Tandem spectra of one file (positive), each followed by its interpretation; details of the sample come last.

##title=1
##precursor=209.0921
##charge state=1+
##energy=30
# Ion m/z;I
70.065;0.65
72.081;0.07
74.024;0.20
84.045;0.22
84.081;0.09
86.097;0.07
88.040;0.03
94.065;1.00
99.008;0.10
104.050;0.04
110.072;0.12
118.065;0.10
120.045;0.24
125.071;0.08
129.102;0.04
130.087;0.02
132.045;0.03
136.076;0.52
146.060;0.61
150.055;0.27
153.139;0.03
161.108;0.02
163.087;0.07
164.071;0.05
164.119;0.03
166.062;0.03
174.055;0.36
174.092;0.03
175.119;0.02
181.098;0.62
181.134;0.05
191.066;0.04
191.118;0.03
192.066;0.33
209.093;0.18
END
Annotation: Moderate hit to Kynurenine, Nc1ccccc1C(=O)CC(N)C(=O)O; C10H12N2O3 as [M+H]+. The formula is firmer than the structure. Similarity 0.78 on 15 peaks.
Peak formulas, by exact mass: 209.093 C10H13N2O3+ (precursor); 192.066 C10H10NO3+ loss of NH3; 174.055 C10H8NO2+ loss of H2O + NH3; 164.071 C9H10NO2+ loss of CH3NO; 163.087 C9H11N2O+ loss of CH2O2; 150.055 C8H8NO2+ loss of C2H5NO; 146.060 C9H8NO+ loss of CH5NO2; 136.076 C8H10NO+ loss of C2H3NO2; 132.045 C8H6NO+ loss of C2H7NO2; 120.045 C7H6NO+ loss of C3H7NO2; 118.065 C8H8N+ loss of C2H5NO3; 104.050 C7H6N+ loss of C3H7NO3; 99.008 C4H3O3+ loss of C6H10N2; 94.065 C6H8N+ loss of C4H5NO3; 88.040 C3H6NO2+ loss of C7H7NO; 74.024 C2H4NO2+ loss of C8H9NO

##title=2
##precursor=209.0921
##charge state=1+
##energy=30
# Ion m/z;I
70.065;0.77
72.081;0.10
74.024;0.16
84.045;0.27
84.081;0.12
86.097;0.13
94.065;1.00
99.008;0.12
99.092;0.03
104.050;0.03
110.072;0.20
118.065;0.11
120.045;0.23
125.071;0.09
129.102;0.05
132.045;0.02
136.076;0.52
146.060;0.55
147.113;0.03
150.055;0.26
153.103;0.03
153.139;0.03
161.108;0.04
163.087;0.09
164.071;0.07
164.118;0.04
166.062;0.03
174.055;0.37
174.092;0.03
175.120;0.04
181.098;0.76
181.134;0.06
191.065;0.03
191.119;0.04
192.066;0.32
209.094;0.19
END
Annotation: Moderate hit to Kynurenine, Nc1ccccc1C(=O)CC(N)C(=O)O; C10H12N2O3 as [M+H]+. The formula is firmer than the structure. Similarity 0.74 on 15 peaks.
Peak formulas, by exact mass: 209.094 C10H13N2O3+ (precursor); 192.066 C10H10NO3+ loss of NH3; 174.055 C10H8NO2+ loss of H2O + NH3; 164.071 C9H10NO2+ loss of CH3NO; 163.087 C9H11N2O+ loss of CH2O2; 150.055 C8H8NO2+ loss of C2H5NO; 146.060 C9H8NO+ loss of CH5NO2; 136.076 C8H10NO+ loss of C2H3NO2; 132.045 C8H6NO+ loss of C2H7NO2; 120.045 C7H6NO+ loss of C3H7NO2; 118.065 C8H8N+ loss of C2H5NO3; 104.050 C7H6N+ loss of C3H7NO3; 99.008 C4H3O3+ loss of C6H10N2; 94.065 C6H8N+ loss of C4H5NO3; 74.024 C2H4NO2+ loss of C8H9NO

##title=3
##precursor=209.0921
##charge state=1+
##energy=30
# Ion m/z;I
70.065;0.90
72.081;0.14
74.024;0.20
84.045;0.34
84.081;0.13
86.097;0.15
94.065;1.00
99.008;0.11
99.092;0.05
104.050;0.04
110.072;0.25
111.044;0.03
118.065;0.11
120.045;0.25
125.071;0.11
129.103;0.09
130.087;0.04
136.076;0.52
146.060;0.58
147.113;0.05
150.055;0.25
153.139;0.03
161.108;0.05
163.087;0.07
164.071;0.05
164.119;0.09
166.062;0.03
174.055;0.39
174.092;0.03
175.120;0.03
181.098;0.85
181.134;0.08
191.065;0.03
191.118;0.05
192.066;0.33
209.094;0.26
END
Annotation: Formula C10H12N2O3, ion [M+H]+. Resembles Kynurenine (c1cccc(C(=O)CC(N)C(=O)O)c1N) but not peak for peak; possibly an isomer. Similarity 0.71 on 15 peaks.
Peak formulas, by exact mass: 209.094 C10H13N2O3+ (precursor); 192.066 C10H10NO3+ loss of NH3; 174.055 C10H8NO2+ loss of H2O + NH3; 164.071 C9H10NO2+ loss of CH3NO; 163.087 C9H11N2O+ loss of CH2O2; 150.055 C8H8NO2+ loss of C2H5NO; 146.060 C9H8NO+ loss of CH5NO2; 136.076 C8H10NO+ loss of C2H3NO2; 120.045 C7H6NO+ loss of C3H7NO2; 118.065 C8H8N+ loss of C2H5NO3; 104.050 C7H6N+ loss of C3H7NO3; 99.008 C4H3O3+ loss of C6H10N2; 94.065 C6H8N+ loss of C4H5NO3; 74.024 C2H4NO2+ loss of C8H9NO

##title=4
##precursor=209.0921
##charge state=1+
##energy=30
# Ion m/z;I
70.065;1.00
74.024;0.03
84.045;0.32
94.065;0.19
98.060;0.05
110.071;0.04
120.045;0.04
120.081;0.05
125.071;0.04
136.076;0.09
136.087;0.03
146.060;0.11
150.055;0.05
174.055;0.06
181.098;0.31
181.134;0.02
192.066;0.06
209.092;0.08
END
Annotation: Ion formula C10H13N2O3+; adduct and structure open. Confidence 1.00.
Peak formulas, by exact mass: 209.092 C10H13N2O3+ (precursor); 192.066 C10H10NO3+ loss of NH3; 181.098 C9H13N2O2+ loss of CO; 174.055 C10H8NO2+ loss of H2O + NH3; 150.055 C8H8NO2+ loss of C2H5NO; 146.060 C9H8NO+ loss of CH5NO2; 136.076 C8H10NO+ loss of C2H3NO2; 120.081 C8H10N+ loss of C2H3NO3; 120.045 C7H6NO+ loss of C3H7NO2; 98.060 C5H8NO+ loss of C5H5NO2; 94.065 C6H8N+ loss of C4H5NO3; 84.045 C4H6NO+ loss of C6H7NO2; 70.065 C4H8N+ loss of C6H5NO3
Candidates, with the chance of each: 0.21 1,7-diazatricyclo[7.3.0.03,7]dodecane-2,6,8-trione, O=C1C2CCC(=O)N2C(=O)C2CCCN12 as [M+H]+; 0.10 Cyclo(Pro-Glu), O=C(O)CCC1NC(=O)C2CCCN2C1=O as [M+H-H2O]+; 0.06 PyroGlu-Pro, O=C1CCC(C(=O)N2CCCC2C(=O)O)N1 as [M+H-H2O]+; 0.63 none of these

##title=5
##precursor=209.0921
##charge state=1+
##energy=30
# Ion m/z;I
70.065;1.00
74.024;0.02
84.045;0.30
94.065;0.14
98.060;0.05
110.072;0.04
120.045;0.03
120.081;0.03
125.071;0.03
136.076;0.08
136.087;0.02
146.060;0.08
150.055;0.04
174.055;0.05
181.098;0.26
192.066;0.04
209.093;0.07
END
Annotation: Ion formula C10H13N2O3+; adduct and structure open. Confidence 1.00.
Peak formulas, by exact mass: 209.093 C10H13N2O3+ (precursor); 192.066 C10H10NO3+ loss of NH3; 181.098 C9H13N2O2+ loss of CO; 174.055 C10H8NO2+ loss of H2O + NH3; 150.055 C8H8NO2+ loss of C2H5NO; 146.060 C9H8NO+ loss of CH5NO2; 136.076 C8H10NO+ loss of C2H3NO2; 98.060 C5H8NO+ loss of C5H5NO2; 94.065 C6H8N+ loss of C4H5NO3; 84.045 C4H6NO+ loss of C6H7NO2; 70.065 C4H8N+ loss of C6H5NO3
Candidates, with the chance of each: 0.21 1,7-diazatricyclo[7.3.0.03,7]dodecane-2,6,8-trione, O=C1C2CCC(=O)N2C(=O)C2CCCN12 as [M+H]+; 0.10 Cyclo(Pro-Glu), O=C(O)CCC1NC(=O)C2CCCN2C1=O as [M+H-H2O]+; 0.06 PyroGlu-Pro, O=C1CCC(C(=O)N2CCCC2C(=O)O)N1 as [M+H-H2O]+; 0.63 none of these

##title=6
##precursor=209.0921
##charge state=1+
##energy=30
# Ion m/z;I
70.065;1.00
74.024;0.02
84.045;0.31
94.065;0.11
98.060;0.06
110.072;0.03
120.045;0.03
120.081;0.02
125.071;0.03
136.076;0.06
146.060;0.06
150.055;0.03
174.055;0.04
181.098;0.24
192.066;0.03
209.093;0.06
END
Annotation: Ion formula C10H13N2O3+; adduct and structure open. Likely class: Carboxylic acids and derivatives. Confidence 1.00.
Peak formulas, by exact mass: 209.093 C10H13N2O3+ (precursor); 181.098 C9H13N2O2+ loss of CO; 146.060 C9H8NO+ loss of CH5NO2; 136.076 C8H10NO+ loss of C2H3NO2; 98.060 C5H8NO+ loss of C5H5NO2; 94.065 C6H8N+ loss of C4H5NO3; 84.045 C4H6NO+ loss of C6H7NO2; 70.065 C4H8N+ loss of C6H5NO3
Candidates, with the chance of each: 0.21 1,7-diazatricyclo[7.3.0.03,7]dodecane-2,6,8-trione, O=C1C2CCC(=O)N2C(=O)C2CCCN12 as [M+H]+; 0.10 Cyclo(Pro-Glu), O=C(O)CCC1NC(=O)C2CCCN2C1=O as [M+H-H2O]+; 0.06 PyroGlu-Pro, O=C1CCC(C(=O)N2CCCC2C(=O)O)N1 as [M+H-H2O]+; 0.63 none of these

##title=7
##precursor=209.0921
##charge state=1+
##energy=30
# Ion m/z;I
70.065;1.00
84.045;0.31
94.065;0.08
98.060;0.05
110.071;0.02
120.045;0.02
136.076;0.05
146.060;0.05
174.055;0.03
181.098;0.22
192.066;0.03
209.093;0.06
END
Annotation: Ion formula C10H13N2O3+; adduct and structure open. Confidence 1.00.
Peak formulas, by exact mass: 209.093 C10H13N2O3+ (precursor); 181.098 C9H13N2O2+ loss of CO; 146.060 C9H8NO+ loss of CH5NO2; 136.076 C8H10NO+ loss of C2H3NO2; 98.060 C5H8NO+ loss of C5H5NO2; 94.065 C6H8N+ loss of C4H5NO3; 84.045 C4H6NO+ loss of C6H7NO2; 70.065 C4H8N+ loss of C6H5NO3
Candidates, with the chance of each: 0.21 1,7-diazatricyclo[7.3.0.03,7]dodecane-2,6,8-trione, O=C1C2CCC(=O)N2C(=O)C2CCCN12 as [M+H]+; 0.10 Cyclo(Pro-Glu), O=C(O)CCC1NC(=O)C2CCCN2C1=O as [M+H-H2O]+; 0.06 PyroGlu-Pro, O=C1CCC(C(=O)N2CCCC2C(=O)O)N1 as [M+H-H2O]+; 0.63 none of these

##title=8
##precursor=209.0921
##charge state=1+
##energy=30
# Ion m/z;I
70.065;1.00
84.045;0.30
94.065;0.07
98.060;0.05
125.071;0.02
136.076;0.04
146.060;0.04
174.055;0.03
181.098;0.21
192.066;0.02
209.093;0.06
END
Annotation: Ion formula C10H13N2O3+; adduct and structure open. Confidence 1.00.
Peak formulas, by exact mass: 209.093 C10H13N2O3+ (precursor); 181.098 C9H13N2O2+ loss of CO; 146.060 C9H8NO+ loss of CH5NO2; 98.060 C5H8NO+ loss of C5H5NO2; 94.065 C6H8N+ loss of C4H5NO3; 84.045 C4H6NO+ loss of C6H7NO2; 70.065 C4H8N+ loss of C6H5NO3
Candidates, with the chance of each: 0.21 1,7-diazatricyclo[7.3.0.03,7]dodecane-2,6,8-trione, O=C1C2CCC(=O)N2C(=O)C2CCCN12 as [M+H]+; 0.10 Cyclo(Pro-Glu), O=C(O)CCC1NC(=O)C2CCCN2C1=O as [M+H-H2O]+; 0.06 PyroGlu-Pro, O=C1CCC(C(=O)N2CCCC2C(=O)O)N1 as [M+H-H2O]+; 0.63 none of these

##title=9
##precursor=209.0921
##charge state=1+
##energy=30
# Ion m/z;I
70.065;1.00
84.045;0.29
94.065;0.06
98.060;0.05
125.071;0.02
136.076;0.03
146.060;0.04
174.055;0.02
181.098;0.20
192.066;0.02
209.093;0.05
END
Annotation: Ion formula C10H13N2O3+; adduct and structure open. Confidence 1.00.
Peak formulas, by exact mass: 209.093 C10H13N2O3+ (precursor); 181.098 C9H13N2O2+ loss of CO; 98.060 C5H8NO+ loss of C5H5NO2; 94.065 C6H8N+ loss of C4H5NO3; 84.045 C4H6NO+ loss of C6H7NO2; 70.065 C4H8N+ loss of C6H5NO3
Candidates, with the chance of each: 0.21 1,7-diazatricyclo[7.3.0.03,7]dodecane-2,6,8-trione, O=C1C2CCC(=O)N2C(=O)C2CCCN12 as [M+H]+; 0.10 Cyclo(Pro-Glu), O=C(O)CCC1NC(=O)C2CCCN2C1=O as [M+H-H2O]+; 0.06 PyroGlu-Pro, O=C1CCC(C(=O)N2CCCC2C(=O)O)N1 as [M+H-H2O]+; 0.63 none of these

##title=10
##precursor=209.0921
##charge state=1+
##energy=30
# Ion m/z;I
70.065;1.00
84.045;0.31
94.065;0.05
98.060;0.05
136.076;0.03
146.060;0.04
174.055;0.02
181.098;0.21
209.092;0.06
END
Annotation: Ion formula C10H13N2O3+; adduct and structure open. Confidence 1.00.
Peak formulas, by exact mass: 209.092 C10H13N2O3+ (precursor); 181.098 C9H13N2O2+ loss of CO; 98.060 C5H8NO+ loss of C5H5NO2; 94.065 C6H8N+ loss of C4H5NO3; 84.045 C4H6NO+ loss of C6H7NO2; 70.065 C4H8N+ loss of C6H5NO3
Candidates, with the chance of each: 0.21 1,7-diazatricyclo[7.3.0.03,7]dodecane-2,6,8-trione, O=C1C2CCC(=O)N2C(=O)C2CCCN12 as [M+H]+; 0.10 Cyclo(Pro-Glu), O=C(O)CCC1NC(=O)C2CCCN2C1=O as [M+H-H2O]+; 0.06 PyroGlu-Pro, O=C1CCC(C(=O)N2CCCC2C(=O)O)N1 as [M+H-H2O]+; 0.63 none of these

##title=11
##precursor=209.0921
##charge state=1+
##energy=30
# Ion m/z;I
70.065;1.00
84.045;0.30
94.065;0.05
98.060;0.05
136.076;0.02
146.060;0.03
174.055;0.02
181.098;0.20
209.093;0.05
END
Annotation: Ion formula C10H13N2O3+; adduct and structure open. Confidence 1.00.
Peak formulas, by exact mass: 209.093 C10H13N2O3+ (precursor); 181.098 C9H13N2O2+ loss of CO; 98.060 C5H8NO+ loss of C5H5NO2; 94.065 C6H8N+ loss of C4H5NO3; 84.045 C4H6NO+ loss of C6H7NO2; 70.065 C4H8N+ loss of C6H5NO3
Candidates, with the chance of each: 0.21 1,7-diazatricyclo[7.3.0.03,7]dodecane-2,6,8-trione, O=C1C2CCC(=O)N2C(=O)C2CCCN12 as [M+H]+; 0.10 Cyclo(Pro-Glu), O=C(O)CCC1NC(=O)C2CCCN2C1=O as [M+H-H2O]+; 0.06 PyroGlu-Pro, O=C1CCC(C(=O)N2CCCC2C(=O)O)N1 as [M+H-H2O]+; 0.63 none of these

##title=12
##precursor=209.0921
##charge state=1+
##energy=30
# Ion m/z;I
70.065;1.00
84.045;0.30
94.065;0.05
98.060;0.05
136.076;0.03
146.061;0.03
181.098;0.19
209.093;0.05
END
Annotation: Ion formula C10H13N2O3+; adduct and structure open. Confidence 1.00.
Peak formulas, by exact mass: 209.093 C10H13N2O3+ (precursor); 181.098 C9H13N2O2+ loss of CO; 98.060 C5H8NO+ loss of C5H5NO2; 94.065 C6H8N+ loss of C4H5NO3; 84.045 C4H6NO+ loss of C6H7NO2; 70.065 C4H8N+ loss of C6H5NO3
Candidates, with the chance of each: 0.21 1,7-diazatricyclo[7.3.0.03,7]dodecane-2,6,8-trione, O=C1C2CCC(=O)N2C(=O)C2CCCN12 as [M+H]+; 0.10 Cyclo(Pro-Glu), O=C(O)CCC1NC(=O)C2CCCN2C1=O as [M+H-H2O]+; 0.06 PyroGlu-Pro, O=C1CCC(C(=O)N2CCCC2C(=O)O)N1 as [M+H-H2O]+; 0.63 none of these

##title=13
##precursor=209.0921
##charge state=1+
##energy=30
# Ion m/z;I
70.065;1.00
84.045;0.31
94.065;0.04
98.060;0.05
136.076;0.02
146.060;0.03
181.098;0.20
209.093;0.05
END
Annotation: Ion formula C10H13N2O3+; adduct and structure open. Likely class: Carboxylic acids and derivatives. Confidence 1.00.
Peak formulas, by exact mass: 209.093 C10H13N2O3+ (precursor); 181.098 C9H13N2O2+ loss of CO; 98.060 C5H8NO+ loss of C5H5NO2; 94.065 C6H8N+ loss of C4H5NO3; 84.045 C4H6NO+ loss of C6H7NO2; 70.065 C4H8N+ loss of C6H5NO3
Candidates, with the chance of each: 0.21 1,7-diazatricyclo[7.3.0.03,7]dodecane-2,6,8-trione, O=C1C2CCC(=O)N2C(=O)C2CCCN12 as [M+H]+; 0.10 Cyclo(Pro-Glu), O=C(O)CCC1NC(=O)C2CCCN2C1=O as [M+H-H2O]+; 0.06 PyroGlu-Pro, O=C1CCC(C(=O)N2CCCC2C(=O)O)N1 as [M+H-H2O]+; 0.63 none of these

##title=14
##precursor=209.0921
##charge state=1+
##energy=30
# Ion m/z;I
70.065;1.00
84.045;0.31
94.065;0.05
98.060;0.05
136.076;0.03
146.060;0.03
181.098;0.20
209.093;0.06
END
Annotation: Ion formula C10H13N2O3+; adduct and structure open. Confidence 1.00.
Peak formulas, by exact mass: 209.093 C10H13N2O3+ (precursor); 181.098 C9H13N2O2+ loss of CO; 98.060 C5H8NO+ loss of C5H5NO2; 94.065 C6H8N+ loss of C4H5NO3; 84.045 C4H6NO+ loss of C6H7NO2; 70.065 C4H8N+ loss of C6H5NO3
Candidates, with the chance of each: 0.21 1,7-diazatricyclo[7.3.0.03,7]dodecane-2,6,8-trione, O=C1C2CCC(=O)N2C(=O)C2CCCN12 as [M+H]+; 0.10 Cyclo(Pro-Glu), O=C(O)CCC1NC(=O)C2CCCN2C1=O as [M+H-H2O]+; 0.06 PyroGlu-Pro, O=C1CCC(C(=O)N2CCCC2C(=O)O)N1 as [M+H-H2O]+; 0.63 none of these

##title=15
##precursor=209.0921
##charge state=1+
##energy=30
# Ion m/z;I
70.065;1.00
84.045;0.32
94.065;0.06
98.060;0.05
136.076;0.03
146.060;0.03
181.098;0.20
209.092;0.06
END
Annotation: Ion formula C10H13N2O3+; adduct and structure open. Confidence 1.00.
Peak formulas, by exact mass: 209.092 C10H13N2O3+ (precursor); 181.098 C9H13N2O2+ loss of CO; 98.060 C5H8NO+ loss of C5H5NO2; 94.065 C6H8N+ loss of C4H5NO3; 84.045 C4H6NO+ loss of C6H7NO2; 70.065 C4H8N+ loss of C6H5NO3
Candidates, with the chance of each: 0.21 1,7-diazatricyclo[7.3.0.03,7]dodecane-2,6,8-trione, O=C1C2CCC(=O)N2C(=O)C2CCCN12 as [M+H]+; 0.10 Cyclo(Pro-Glu), O=C(O)CCC1NC(=O)C2CCCN2C1=O as [M+H-H2O]+; 0.06 PyroGlu-Pro, O=C1CCC(C(=O)N2CCCC2C(=O)O)N1 as [M+H-H2O]+; 0.63 none of these

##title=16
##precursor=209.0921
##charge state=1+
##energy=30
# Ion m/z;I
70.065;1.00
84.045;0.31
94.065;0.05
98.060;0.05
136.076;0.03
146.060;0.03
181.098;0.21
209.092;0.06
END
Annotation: Ion formula C10H13N2O3+; adduct and structure open. Confidence 1.00.
Peak formulas, by exact mass: 209.092 C10H13N2O3+ (precursor); 181.098 C9H13N2O2+ loss of CO; 98.060 C5H8NO+ loss of C5H5NO2; 94.065 C6H8N+ loss of C4H5NO3; 84.045 C4H6NO+ loss of C6H7NO2; 70.065 C4H8N+ loss of C6H5NO3
Candidates, with the chance of each: 0.21 1,7-diazatricyclo[7.3.0.03,7]dodecane-2,6,8-trione, O=C1C2CCC(=O)N2C(=O)C2CCCN12 as [M+H]+; 0.10 Cyclo(Pro-Glu), O=C(O)CCC1NC(=O)C2CCCN2C1=O as [M+H-H2O]+; 0.06 PyroGlu-Pro, O=C1CCC(C(=O)N2CCCC2C(=O)O)N1 as [M+H-H2O]+; 0.63 none of these

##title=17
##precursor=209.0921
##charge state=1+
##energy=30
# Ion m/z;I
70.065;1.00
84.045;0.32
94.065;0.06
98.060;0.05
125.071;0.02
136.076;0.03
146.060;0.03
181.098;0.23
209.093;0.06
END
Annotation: Ion formula C10H13N2O3+; adduct and structure open. Confidence 1.00.
Peak formulas, by exact mass: 209.093 C10H13N2O3+ (precursor); 181.098 C9H13N2O2+ loss of CO; 98.060 C5H8NO+ loss of C5H5NO2; 94.065 C6H8N+ loss of C4H5NO3; 84.045 C4H6NO+ loss of C6H7NO2; 70.065 C4H8N+ loss of C6H5NO3
Candidates, with the chance of each: 0.21 1,7-diazatricyclo[7.3.0.03,7]dodecane-2,6,8-trione, O=C1C2CCC(=O)N2C(=O)C2CCCN12 as [M+H]+; 0.10 Cyclo(Pro-Glu), O=C(O)CCC1NC(=O)C2CCCN2C1=O as [M+H-H2O]+; 0.06 PyroGlu-Pro, O=C1CCC(C(=O)N2CCCC2C(=O)O)N1 as [M+H-H2O]+; 0.63 none of these

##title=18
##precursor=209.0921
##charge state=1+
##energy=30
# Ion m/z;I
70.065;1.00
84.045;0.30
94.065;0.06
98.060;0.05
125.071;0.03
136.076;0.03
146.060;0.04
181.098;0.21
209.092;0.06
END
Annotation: Ion formula C10H13N2O3+; adduct and structure open. Likely class: Carboxylic acids and derivatives. Confidence 1.00.
Peak formulas, by exact mass: 209.092 C10H13N2O3+ (precursor); 181.098 C9H13N2O2+ loss of CO; 98.060 C5H8NO+ loss of C5H5NO2; 94.065 C6H8N+ loss of C4H5NO3; 84.045 C4H6NO+ loss of C6H7NO2; 70.065 C4H8N+ loss of C6H5NO3
Candidates, with the chance of each: 0.21 1,7-diazatricyclo[7.3.0.03,7]dodecane-2,6,8-trione, O=C1C2CCC(=O)N2C(=O)C2CCCN12 as [M+H]+; 0.10 Cyclo(Pro-Glu), O=C(O)CCC1NC(=O)C2CCCN2C1=O as [M+H-H2O]+; 0.06 PyroGlu-Pro, O=C1CCC(C(=O)N2CCCC2C(=O)O)N1 as [M+H-H2O]+; 0.63 none of these

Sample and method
Source: Bacteroides uniformis
MS platform: Thermo Orbitrap Exploris 480
Sample metadata: material: culture supernatant; medium: tryptic soy broth; strain: strain H3; sample source: Human gut bacteria; chromatography: Reversed phase; CORTECS UPLC T3 (50 x 2.1mm, 1.6um)
Project: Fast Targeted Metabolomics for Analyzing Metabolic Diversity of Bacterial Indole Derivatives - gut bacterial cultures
